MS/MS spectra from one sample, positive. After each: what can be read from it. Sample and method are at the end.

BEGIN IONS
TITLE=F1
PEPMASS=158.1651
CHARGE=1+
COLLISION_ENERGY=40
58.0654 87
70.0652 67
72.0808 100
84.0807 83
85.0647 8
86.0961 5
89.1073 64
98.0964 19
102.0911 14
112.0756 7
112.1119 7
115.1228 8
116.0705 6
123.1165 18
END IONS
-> C8H20N3+; most likely C8H19N3 as [M+H]+. No structure assigned. Class: Organonitrogen compounds. Eluted at 484 s.
Structure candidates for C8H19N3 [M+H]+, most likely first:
- NCC=CCNCCCCN (in silico), p=0.15
- CNCCCNCC=CCN (in silico), p=0.03
- not listed, p=0.82
Peak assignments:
- 115.1228 C6H15N2+
- 112.1119 C7H14N+
- 98.0964 C6H12N+
- 89.1073 C4H13N2+
- 86.0961 C5H12N+
- 84.0807 C5H10N+
- 72.0808 C4H10N+
- 70.0652 C4H8N+
- 58.0654 C3H8N+

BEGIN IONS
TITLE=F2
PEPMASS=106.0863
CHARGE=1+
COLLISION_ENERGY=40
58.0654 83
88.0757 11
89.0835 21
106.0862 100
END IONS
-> C4H12NO2+; most likely C4H11NO2 as [M+H]+. No structure assigned. Eluted at 543 s.
Structure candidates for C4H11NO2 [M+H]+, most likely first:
- 2-hydroxy-N,N-dimethylethanamine oxide, C[N+](C)([O-])CCO, p=0.49
- not listed, p=0.51
Peak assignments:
- 106.0862 precursor
- 88.0757 C4H10NO+
- 58.0654 C3H8N+

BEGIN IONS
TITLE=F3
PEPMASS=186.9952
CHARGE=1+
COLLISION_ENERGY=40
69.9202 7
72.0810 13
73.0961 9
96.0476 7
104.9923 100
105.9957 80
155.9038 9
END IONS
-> Not annotated. Eluted at 636 s.

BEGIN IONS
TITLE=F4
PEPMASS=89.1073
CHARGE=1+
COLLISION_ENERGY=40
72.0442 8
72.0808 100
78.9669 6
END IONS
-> Ion formula C4H13N2+; adduct and structure open. Class: Organonitrogen compounds. Possibly formed in the source. Eluted at 482 s.
Peak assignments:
- 72.0808 C4H10N+

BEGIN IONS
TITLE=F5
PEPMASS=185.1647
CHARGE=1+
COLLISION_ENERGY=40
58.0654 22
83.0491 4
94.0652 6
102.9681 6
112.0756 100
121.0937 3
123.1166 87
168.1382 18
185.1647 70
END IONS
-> Ion formula C10H21N2O+; adduct and structure open. Eluted at 450 s.
Peak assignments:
- 185.1647 precursor
- 168.1382 C10H18NO+
- 123.1166 C9H15+
- 112.0756 C6H10NO+
- 94.0652 C6H8N+
- 58.0654 C3H8N+

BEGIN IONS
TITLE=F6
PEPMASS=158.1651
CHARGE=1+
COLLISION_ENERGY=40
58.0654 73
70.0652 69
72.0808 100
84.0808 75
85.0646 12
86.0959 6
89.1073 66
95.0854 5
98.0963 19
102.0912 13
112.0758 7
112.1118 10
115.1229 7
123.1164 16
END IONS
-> C8H20N3+; most likely C8H19N3 as [M+H]+. No structure assigned. Class: Organonitrogen compounds. Eluted at 567 s.
Structure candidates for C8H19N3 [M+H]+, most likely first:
- NCC=CCNCCCCN (in silico), p=0.15
- CNCCCNCC=CCN (in silico), p=0.03
- not listed, p=0.82
Peak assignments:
- 115.1229 C6H15N2+
- 112.1118 C7H14N+
- 98.0963 C6H12N+
- 89.1073 C4H13N2+
- 86.0959 C5H12N+
- 84.0808 C5H10N+
- 72.0808 C4H10N+
- 70.0652 C4H8N+
- 58.0654 C3H8N+

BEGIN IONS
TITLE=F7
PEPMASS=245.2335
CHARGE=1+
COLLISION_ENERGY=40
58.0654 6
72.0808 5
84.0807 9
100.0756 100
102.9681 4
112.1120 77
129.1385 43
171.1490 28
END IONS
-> Level 2: N1-acetylspermine | C12H28N4O | [M+H]+ | CC(=O)NCCCNCCCCNCCCN. (Organic acids and derivatives > Carboxylic acids and derivatives). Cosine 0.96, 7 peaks. Eluted at 474 s.
Peak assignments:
- 171.1490 C9H19N2O+ (piece *CCCCNCCCNC(C)=O)
- 129.1385 C7H17N2+ (piece *CCCCNCCCN)
- 112.1120 C7H14N+
- 100.0756 C5H10NO+ (piece *CCCNC(C)=O)
- 84.0807 C5H10N+
- 58.0654 C3H8N+

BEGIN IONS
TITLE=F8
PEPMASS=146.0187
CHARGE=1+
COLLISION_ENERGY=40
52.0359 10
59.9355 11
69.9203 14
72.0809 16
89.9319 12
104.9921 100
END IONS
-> Not annotated. Eluted at 616 s.

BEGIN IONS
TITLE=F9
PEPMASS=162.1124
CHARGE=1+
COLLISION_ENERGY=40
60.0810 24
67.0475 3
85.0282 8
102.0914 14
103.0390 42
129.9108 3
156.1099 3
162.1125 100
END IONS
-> Ion formula C7H16NO3+; adduct and structure open. Eluted at 579 s.
Peak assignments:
- 162.1125 precursor
- 103.0390 C4H7O3+
- 102.0914 C5H12NO+
- 85.0282 C4H5O2+
- 60.0810 C3H10N+

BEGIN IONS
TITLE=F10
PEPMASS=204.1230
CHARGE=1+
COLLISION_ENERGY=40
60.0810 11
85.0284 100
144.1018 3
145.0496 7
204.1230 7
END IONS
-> Ion formula C9H18NO4+; adduct and structure open. Class: Carboxylic acids and derivatives. Eluted at 507 s.
Peak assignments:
- 204.1230 precursor
- 145.0496 C6H9O4+
- 85.0284 C4H5O2+
- 60.0810 C3H10N+

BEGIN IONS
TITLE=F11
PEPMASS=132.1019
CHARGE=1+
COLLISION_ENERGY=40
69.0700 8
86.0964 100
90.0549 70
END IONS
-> C6H14NO2+; most likely C6H13NO2 as [M+H]+. No structure assigned. Class: Carboxylic acids and derivatives. Eluted at 577 s.
Structure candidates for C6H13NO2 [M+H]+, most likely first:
- Leucine, CC(C)CC(N)C(=O)O, p=0.33
- Isoleucine, CCC(C)C(N)C(=O)O, p=0.06
- not listed, p=0.61
Peak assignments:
- 90.0549 C3H8NO2+
- 86.0964 C5H12N+
- 69.0700 C5H9+

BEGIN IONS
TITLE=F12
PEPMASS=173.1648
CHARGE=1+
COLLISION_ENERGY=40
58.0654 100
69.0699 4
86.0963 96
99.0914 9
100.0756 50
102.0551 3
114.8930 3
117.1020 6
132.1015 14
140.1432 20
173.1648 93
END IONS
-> C9H21N2O+; most likely C9H20N2O as [M+H]+. No structure assigned. Eluted at 480 s.
Structure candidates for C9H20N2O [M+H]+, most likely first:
- N-(2,2,6,6-tetramethylpiperidin-4-yl)hydroxylamine, CC1(C)CC(NO)CC(C)(C)N1, p=0.19
- 1-hydroxy-2,2,6,6-tetramethylpiperidin-4-amine, CC1(C)CC(N)CC(C)(C)N1O, p=0.13
- not listed, p=0.68
Peak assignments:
- 173.1648 precursor
- 117.1020 C5H13N2O+
- 100.0756 C5H10NO+
- 99.0914 C5H11N2+
- 86.0963 C5H12N+
- 69.0699 C5H9+
- 58.0654 C3H8N+

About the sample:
Organism or sample type: Homo sapiens
Instrument: Thermo Q Exactive Plus Orbitrap
Material: tumor-infiltrating myeloid cells
Clinical group: glioblastoma
Sample: chromatography: HILIC; Water''s Xbridge amide (100 x 3mm, 3.5 um); treatment: Tumor
Data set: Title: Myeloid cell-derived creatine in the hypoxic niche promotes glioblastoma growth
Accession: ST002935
